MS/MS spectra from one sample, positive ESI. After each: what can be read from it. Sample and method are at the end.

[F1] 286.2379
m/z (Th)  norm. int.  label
269.175  69
268.228  14  C16H30NO2+ (loss of H2O)
254.212  19  C15H28NO2+ (loss of CH4O)
251.164  66
233.154  70
223.206  22  C15H27O+ (loss of CH5NO2)
223.170  42  C14H23O2+ (loss of C2H9NO)
209.117  15
205.159  33  C14H21O+ (loss of C2H11NO2)
147.117  14  C11H15+
135.081  14  C9H11O+
133.101  14
125.096  25  C8H13O+
123.117  25  C9H15+
123.080  18  C8H11O+
121.101  21  C9H13+
109.101  32  C8H13+
107.086  22  C8H11+
106.086  73
99.044  100  C5H7O2+
97.101  20  C7H13+
97.065  14  C6H9O+
95.085  34  C7H11+
88.076  56
86.060  14
85.065  14  C5H9O+
83.086  26  C6H11+
81.070  23  C6H9+
Annotation: Ion formula C16H32NO3+; adduct and structure open. Estimated probability 0.96. Retention 462 s.

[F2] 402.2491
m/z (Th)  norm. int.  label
325.201  33  C18H29O5+ (loss of C2H7NO2)
320.259  15
307.191  75  C18H27O4+ (loss of C2H9NO3)
289.180  100  C18H25O3+
271.169  23  C18H23O2+
261.185  27  C17H25O2+
247.170  6
243.175  15  C17H23O+
225.164  6  C17H21+
221.118  11  C13H17O3+
219.138  11  C14H19O2+
217.122  6  C14H17O2+
203.107  21  C13H15O2+
201.127  6  C14H17O+
191.106  6  C12H15O2+
175.112  8  C12H15O+
173.133  9  C13H17+
167.070  9  C9H11O3+
163.075  5  C10H11O2+
157.101  10  C12H13+
139.076  11  C8H11O2+
125.096  5  C8H13O+
123.080  7  C8H11O+
121.101  10  C9H13+
121.065  6  C8H9O+
119.086  9  C9H11+
93.070  8  C7H9+
79.054  6  C6H7+
Annotation: Likely formula C20H32O7 ([M+NH4]+, ion C20H36NO7+). Estimated probability 0.97. Retention 462 s.

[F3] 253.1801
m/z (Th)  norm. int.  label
253.179  20  C15H25O3+ precursor
235.169  43  C15H23O2+ (loss of H2O)
217.159  51  C15H21O+ (loss of 2 H2O)
209.154  44  C13H21O2+ (loss of C2H4O)
199.148  50  C15H19+ (loss of 3 H2O)
191.143  26  C13H19O+ (loss of C2H6O2)
177.128  15  C12H17O+ (loss of C3H8O2)
175.148  11  C13H19+ (loss of C2H6O3)
173.133  23  C13H17+ (loss of C2H8O3)
161.133  18  C12H17+ (loss of C3H8O3)
159.117  55  C12H15+ (loss of C3H10O3)
157.101  25  C12H13+ (loss of C3H12O3)
149.060  29
147.117  15  C11H15+
143.086  23
133.101  25
131.086  14  C10H11+
121.101  23  C9H13+
119.086  33  C9H11+
113.060  35  C6H9O2+
109.101  15  C8H13+
107.086  76  C8H11+
105.070  30  C8H9+
99.044  12  C5H7O2+
95.086  38  C7H11+
93.070  18  C7H9+
85.065  100  C5H9O+
81.070  26  C6H9+
Annotation: Ion formula C15H25O3+; adduct and structure open. Estimated probability 1.00. Retention 468 s.

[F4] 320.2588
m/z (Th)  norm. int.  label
320.259  100  C20H34NO2+ precursor
205.159  1
200.144  1
156.138  36  C9H18NO+
138.127  1
116.107  2  C6H14NO+
115.099  1
114.091  3  C6H12NO+
113.060  1
100.076  1
98.097  10  C6H12N+
84.081  1
81.070  1
Annotation: Likely formula C20H33NO2 ([M+H]+, ion C20H34NO2+). Estimated probability 0.99. Retention 469 s.

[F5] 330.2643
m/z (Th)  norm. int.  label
295.190  17
277.182  16
253.180  78  C15H25O3+ (loss of C3H11NO)
235.169  100  C15H23O2+ (loss of C3H13NO2)
228.196  32  C13H26NO2+
217.159  73  C15H21O+
209.154  68
199.148  53  C15H19+
191.143  27
177.127  14  C12H17O+
175.148  23  C13H19+
173.133  21  C13H17+
159.117  43  C12H15+
157.101  20  C12H13+
147.117  15  C11H15+
143.086  16  C11H11+
133.101  25
123.081  14  C8H11O+
121.101  18  C9H13+
119.086  26  C9H11+
113.060  23  C6H9O2+
109.101  23  C8H13+
107.086  40  C8H11+
105.070  22  C8H9+
95.086  42  C7H11+
93.070  18  C7H9+
85.065  47  C5H9O+
81.070  25  C6H9+
Annotation: Ion formula C18H36NO4+; adduct and structure open. Estimated probability 0.91. Retention 469 s.

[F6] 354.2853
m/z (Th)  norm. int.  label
337.259  38  C17H37O6+ (loss of NH3)
319.191  3
279.216  2
243.102  3
217.180  18
203.164  25
179.128  2
161.117  10  C8H17O3+
159.138  100  C9H19O2+
147.101  3
145.123  12  C8H17O2+
143.107  2
133.086  3
131.107  3
103.075  47  C5H11O2+
101.096  74  C6H13O+
101.060  7  C5H9O2+
95.086  3
89.060  31  C4H9O2+
87.081  40  C5H11O+
87.044  3
85.065  4  C5H9O+
83.086  21  C6H11+
Annotation: Likely formula C17H36O6 ([M+NH4]+, ion C17H40NO6+). Estimated probability 0.94. Retention 472 s.

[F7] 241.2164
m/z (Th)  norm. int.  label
241.217  22  C15H29O2+ precursor
223.169  46
205.195  25  C15H25+ (loss of 2 H2O)
205.159  58
196.170  41
187.148  23
163.148  38  C12H19+ (loss of C3H10O2)
149.133  32
147.117  24
145.101  20
137.096  21
135.117  48
127.075  97  C7H11O2+
123.117  44  C9H15+
121.101  46  C9H13+
119.086  23  C9H11+
109.101  98  C8H13+
107.086  48  C8H11+
99.081  83  C6H11O+
99.044  27  C5H7O2+
97.101  21  C7H13+
97.065  30  C6H9O+
95.086  100  C7H11+
93.070  37  C7H9+
85.065  28  C5H9O+
83.086  30  C6H11+
81.070  73  C6H9+
79.055  17  C6H7+
Annotation: Likely formula C15H28O2 ([M+H]+, ion C15H29O2+). Estimated probability 1.00. Retention 473 s.
Structure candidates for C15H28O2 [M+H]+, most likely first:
- CC(C)(O)C1CCC2(C)CCCC(C)(O)C2C1: 0.12
- not listed: 0.88

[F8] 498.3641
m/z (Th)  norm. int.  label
498.359  2  C24H52NO9+ precursor
233.175  9  C12H25O4+
231.159  4  C12H23O4+
175.133  22  C9H19O3+
173.117  5  C9H17O3+
133.086  4
117.091  53  C6H13O2+
115.076  100  C6H11O2+
101.096  3
99.080  2
97.065  22  C6H9O+
89.060  4  C4H9O2+
87.081  3
87.044  5  C4H7O2+
Annotation: Likely formula C24H48O9 ([M+NH4]+, ion C24H52NO9+). Estimated probability 0.92. Retention 476 s.

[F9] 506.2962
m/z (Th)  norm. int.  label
283.175  27  C12H27O7+
269.160  11  C11H25O7+
251.148  15  C11H23O6+
239.150  4
195.123  2
189.127  4  C13H17O+
177.112  22  C8H17O4+
175.097  25  C8H15O4+
165.112  8  C7H17O4+
163.076  66  C10H11O2+
133.086  48
131.070  37  C6H11O3+
105.034  27  C7H5O+
103.075  11  C5H11O2+
89.060  100  C4H9O2+
87.044  50  C4H7O2+
Annotation: Likely formula C24H40O10 ([M+NH4]+, ion C24H44NO10+). Estimated probability 0.96. Retention 478 s.

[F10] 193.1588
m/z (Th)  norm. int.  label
193.159  100  C13H21O+ precursor
175.148  86  C13H19+ (loss of H2O)
175.112  4
161.096  16
151.950  5
151.112  4  C10H15O+ (loss of C3H6)
149.133  19  C11H17+ (loss of C2H4O)
147.117  19  C11H15+ (loss of C2H6O)
137.096  6  C9H13O+ (loss of C4H8)
135.117  16  C10H15+ (loss of C3H6O)
133.101  44
123.080  6  C8H11O+ (loss of C5H10)
121.101  11  C9H13+ (loss of C4H8O)
119.086  32  C9H11+ (loss of C4H10O)
111.080  6  C7H11O+ (loss of C6H10)
109.101  25  C8H13+ (loss of C5H8O)
107.960  11
107.086  19  C8H11+ (loss of C5H10O)
105.070  17  C8H9+ (loss of C5H12O)
97.065  4  C6H9O+ (loss of C7H12)
95.086  44  C7H11+ (loss of C6H10O)
93.070  24  C7H9+
91.054  16  C7H7+
85.065  5  C5H9O+
83.086  4  C6H11+
83.049  5  C5H7O+
81.070  30  C6H9+
79.054  8  C6H7+
Annotation: Ion formula C13H21O+; adduct and structure open. Estimated probability 1.00. Retention 478 s.

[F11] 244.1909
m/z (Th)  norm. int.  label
244.190  18  C13H26NO3+ precursor
227.164  10  C13H23O3+ (loss of NH3)
226.181  12  C13H24NO2+ (loss of H2O)
209.154  34  C13H21O2+ (loss of H2O + NH3)
202.180  18  C11H24NO2+ (loss of C2H2O)
191.143  11  C13H19O+ (loss of 2 H2O + NH3)
185.154  100  C11H21O2+ (loss of C2H5NO)
184.170  26  C11H22NO+ (loss of C2H4O2)
173.132  5  C13H17+ (loss of H9NO3)
167.143  91  C11H19O+ (loss of C2H7NO2)
163.148  5  C12H19+ (loss of CH7NO3)
151.112  5  C10H15O+ (loss of C3H11NO2)
149.133  91  C11H17+ (loss of C2H9NO3)
142.159  7  C9H20N+
125.096  4
123.117  4
121.101  12  C9H13+
114.091  4
111.080  10  C7H11O+
109.101  10  C8H13+
107.086  16  C8H11+
97.101  7  C7H13+
97.065  9  C6H9O+
95.086  10  C7H11+
93.070  14  C7H9+
86.060  4  C4H8NO+
83.086  27  C6H11+
81.070  15  C6H9+
Annotation: Ion formula C13H26NO3+; adduct and structure open. Estimated probability 1.00. Retention 481 s.

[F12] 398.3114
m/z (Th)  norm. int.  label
381.285  45  C19H41O7+ (loss of NH3)
380.317  10
321.170  9
314.010  8
303.159  9
267.181  13  C12H27O6+
217.180  8  C12H25O3+
209.138  21  C9H21O5+
207.102  12
191.128  29  C9H19O4+
173.153  37  C10H21O2+
167.107  8  C10H15O2+
159.138  94  C9H19O2+
147.102  22  C7H15O3+
143.107  7  C8H15O2+
133.086  100
131.107  14  C7H15O2+
123.081  8  C8H11O+
117.091  20  C6H13O2+
115.112  68  C7H15O+
103.075  79  C5H11O2+
101.096  19  C6H13O+
101.060  14  C5H9O2+
97.101  7  C7H13+
95.086  8  C7H11+
89.060  100  C4H9O2+
87.080  11  C5H11O+
87.044  16  C4H7O2+
Annotation: Likely formula C19H40O7 ([M+NH4]+, ion C19H44NO7+). Estimated probability 0.94. Retention 484 s.

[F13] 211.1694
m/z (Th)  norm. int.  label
211.169  17  C13H23O2+ precursor
193.159  24  C13H21O+ (loss of H2O)
175.148  60  C13H19+ (loss of 2 H2O)
151.148  11  C11H19+ (loss of C2H4O2)
151.112  6  C10H15O+ (loss of C3H8O)
149.133  11  C11H17+ (loss of C2H6O2)
149.060  9
147.117  15  C11H15+ (loss of C2H8O2)
137.096  9  C9H13O+ (loss of C4H10O)
135.117  11  C10H15+ (loss of C3H8O2)
133.101  34
123.117  6  C9H15+ (loss of C4H8O2)
123.081  8  C8H11O+ (loss of C5H12O)
121.101  7  C9H13+ (loss of C4H10O2)
119.086  29
111.081  9  C7H11O+
109.101  54  C8H13+
107.086  15  C8H11+
105.070  15  C8H9+
97.101  23  C7H13+
97.065  14  C6H9O+
95.086  100  C7H11+
93.070  22  C7H9+
91.054  16  C7H7+
85.065  6  C5H9O+
83.086  31  C6H11+
81.070  47  C6H9+
79.055  10  C6H7+
Annotation: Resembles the [M+H-H2O]+ spectrum of 3-hydroxylauric acid (CCCCCCCCCC(O)CC(=O)O, m/z 199.1693); the precursor differs by +C. That gives C13H23O2+. The scaffold is a hypothesis. Retention 486 s.

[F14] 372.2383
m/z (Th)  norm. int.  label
221.117  9
163.075  100  C10H11O2+
135.080  27  C9H11O+
133.065  2
107.049  26  C7H7O+
95.049  3
Annotation: Best ion formula, uncertain: C19H34NO6+. Estimated probability 0.73. Retention 486 s.

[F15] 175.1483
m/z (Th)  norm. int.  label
175.148  100  C13H19+ precursor
173.132  1
157.102  2
151.940  2
147.117  18  C11H15+ (loss of C2H4)
147.081  2
133.101  33
131.086  3  C10H11+ (loss of C3H8)
129.070  2
121.101  2  C9H13+ (loss of C4H6)
119.086  37  C9H11+ (loss of C4H8)
109.101  1
107.086  9  C8H11+ (loss of C5H8)
105.070  22  C8H9+ (loss of C5H10)
105.034  1
95.086  13  C7H11+ (loss of C6H8)
93.070  11  C7H9+ (loss of C6H10)
92.951  1
91.054  9  C7H7+ (loss of C6H12)
87.044  2
81.070  15  C6H9+ (loss of C7H10)
79.054  4  C6H7+ (loss of C7H12)
Annotation: Ion formula C13H19+; adduct and structure open. Estimated probability 1.00. Retention 487 s.
Structure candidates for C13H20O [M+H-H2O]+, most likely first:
- 2,5,5-trimethyl-1,3,6,7-tetrahydronaphthalen-2-ol, CC1(O)CC=C2C(=CCCC2(C)C)C1: 0.12
- CC1=CC2=CC(O)CC(C)(C)C2CC1 (in silico): 0.03
- not listed: 0.85

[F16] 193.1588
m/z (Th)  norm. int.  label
193.159  100  C13H21O+ precursor
175.148  97  C13H19+ (loss of H2O)
175.112  7
151.112  5  C10H15O+ (loss of C3H6)
149.133  18  C11H17+ (loss of C2H4O)
147.117  24  C11H15+ (loss of C2H6O)
137.096  8  C9H13O+ (loss of C4H8)
135.117  19  C10H15+ (loss of C3H6O)
133.101  50
123.081  5  C8H11O+ (loss of C5H10)
121.101  17  C9H13+ (loss of C4H8O)
119.086  40  C9H11+ (loss of C4H10O)
111.080  5  C7H11O+ (loss of C6H10)
109.101  23  C8H13+ (loss of C5H8O)
109.065  5  C7H9O+ (loss of C6H12)
107.960  5
107.086  26  C8H11+ (loss of C5H10O)
105.070  19  C8H9+ (loss of C5H12O)
97.065  8  C6H9O+ (loss of C7H12)
95.086  39  C7H11+ (loss of C6H10O)
93.070  25  C7H9+
91.054  12  C7H7+
87.044  6
85.065  5  C5H9O+
83.086  5  C6H11+
83.049  6  C5H7O+
81.070  23  C6H9+
79.055  9  C6H7+
Annotation: Level 3: related to the [M+H-2H2O]+ ion of 12-Hydroxy lauric acid, O=C(O)CCCCCCCCCCCO, with +C (+12.0000 Da). That gives C13H21O+. The formula is firmer than the structure. Retention 490 s.

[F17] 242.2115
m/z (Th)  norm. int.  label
242.211  40  C14H28NO2+ precursor
225.185  22  C14H25O2+ (loss of NH3)
207.174  14  C14H23O+ (loss of H2O + NH3)
197.190  10  C13H25O+ (loss of CH3NO)
189.164  47  C14H21+ (loss of 2 H2O + NH3)
179.179  30  C13H23+ (loss of CH5NO2)
161.132  6  C12H17+ (loss of C2H11NO2)
149.133  10  C11H17+ (loss of C3H11NO2)
147.117  12  C11H15+ (loss of C3H13NO2)
137.132  6  C10H17+
133.101  15
125.096  8  C8H13O+
123.117  42  C9H15+
121.101  8  C9H13+
119.086  5  C9H11+
115.112  7  C7H15O+
111.117  6  C8H15+
111.080  11  C7H11O+
109.101  80  C8H13+
107.086  18  C8H11+
101.096  4
97.101  47  C7H13+
95.086  100  C7H11+
93.070  9  C7H9+
85.065  5  C5H9O+
83.086  54  C6H11+
81.070  54  C6H9+
79.054  5  C6H7+
Annotation: Ion formula C14H28NO2+; adduct and structure open. Estimated probability 1.00. Retention 498 s.

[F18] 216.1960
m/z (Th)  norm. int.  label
216.196  52  C12H26NO2+ precursor
199.169  100  C12H23O2+ (loss of NH3)
198.185  28  C12H24NO+ (loss of H2O)
163.148  5  C12H19+ (loss of 2 H2O + NH3)
155.143  22  C10H19O+ (loss of C2H7NO)
137.132  7  C10H17+ (loss of C2H9NO2)
107.086  2
97.101  3
95.086  36  C7H11+
85.101  26  C6H13+
83.086  4
81.070  29  C6H9+
Annotation: Ion formula C12H26NO2+; adduct and structure open. Likely class: Organonitrogen compounds. Estimated probability 1.00. Retention 498 s.

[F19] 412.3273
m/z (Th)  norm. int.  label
395.301  7  C20H43O7+ (loss of NH3)
371.163  3
239.149  2
233.176  2
203.164  4  C11H23O3+
175.133  4
147.102  2
145.122  56  C8H17O2+
143.107  65  C8H15O2+
133.086  3
117.091  9  C6H13O2+
103.076  5  C5H11O2+
101.096  3
89.060  5  C4H9O2+
87.081  100  C5H11O+
87.044  5  C4H7O2+
Annotation: Likely formula C20H42O7 ([M+NH4]+, ion C20H46NO7+). Estimated probability 0.95. Retention 507 s.
Structure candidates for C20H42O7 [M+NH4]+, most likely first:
- CCOCC(C)OCC(C)OCC(C)OCC(C)OCC(C)OCC(C)O: 0.18
- CCOC(C)COC(C)COC(C)COC(C)COC(C)COC(C)CO: 0.03
- not listed: 0.79

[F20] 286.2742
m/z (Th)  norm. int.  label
286.275  47  C17H36NO2+ precursor
269.176  3
268.264  100  C17H34NO+ (loss of H2O)
251.164  4
237.149  6
233.154  6
219.138  6
201.128  3
200.165  6  C11H22NO2+ (loss of C6H14)
173.132  2
159.117  5
143.070  2
121.101  5  C9H13+
119.086  3
111.044  29
109.101  3
104.071  3
100.076  15  C5H10NO+
95.086  2
86.060  29  C4H8NO+
85.101  2
83.049  2
Annotation: Likely formula C17H35NO2 ([M+H]+, ion C17H36NO2+). Estimated probability 0.81. Retention 513 s.

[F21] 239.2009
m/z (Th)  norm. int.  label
239.200  48  C15H27O2+ precursor
221.190  19  C15H25O+ (loss of H2O)
221.154  29
203.180  20  C15H23+ (loss of 2 H2O)
175.149  18  C13H19+ (loss of C2H8O2)
163.076  32
161.133  19  C12H17+ (loss of C3H10O2)
147.117  19
135.117  20  C10H15+
133.101  17
133.086  44
127.075  28  C7H11O2+
125.096  57  C8H13O+
123.081  34  C8H11O+
121.101  35  C9H13+
113.060  15  C6H9O2+
109.101  27  C8H13+
107.086  31  C8H11+
105.034  31
99.081  17  C6H11O+
99.044  16  C5H7O2+
97.065  15  C6H9O+
95.086  64  C7H11+
93.070  22  C7H9+
89.060  100
85.065  26  C5H9O+
81.070  48  C6H9+
79.054  15  C6H7+
Annotation: Ion formula C15H27O2+; adduct and structure open. Estimated probability 1.00. Retention 514 s.

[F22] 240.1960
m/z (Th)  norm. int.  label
240.196  8  C14H26NO2+ precursor
130.159  100  C8H20N+
128.144  11  C8H18N+
111.044  70  C6H7O2+
Annotation: Likely formula C14H25NO2 ([M+H]+, ion C14H26NO2+). Estimated probability 0.92. Retention 517 s.
Structure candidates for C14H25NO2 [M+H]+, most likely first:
- [5-[(octylamino)methyl]furan-2-yl]methanol, CCCCCCCCNCc1ccc(CO)o1: 0.45
- [5-[(dibutylamino)methyl]furan-2-yl]methanol, CCCCN(CCCC)Cc1ccc(CO)o1: 0.24
- [5-[[bis(2-methylpropyl)amino]methyl]furan-2-yl]methanol, CC(C)CN(Cc1ccc(CO)o1)CC(C)C: 0.04
- not listed: 0.27

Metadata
Source given for the study: Ocean Environmental Samples
Mass spectrometer: Q Exactive
Method: Q Exactive LC-MS
Dataset: 220420 PlumesBlooms EnvMetabOrbi
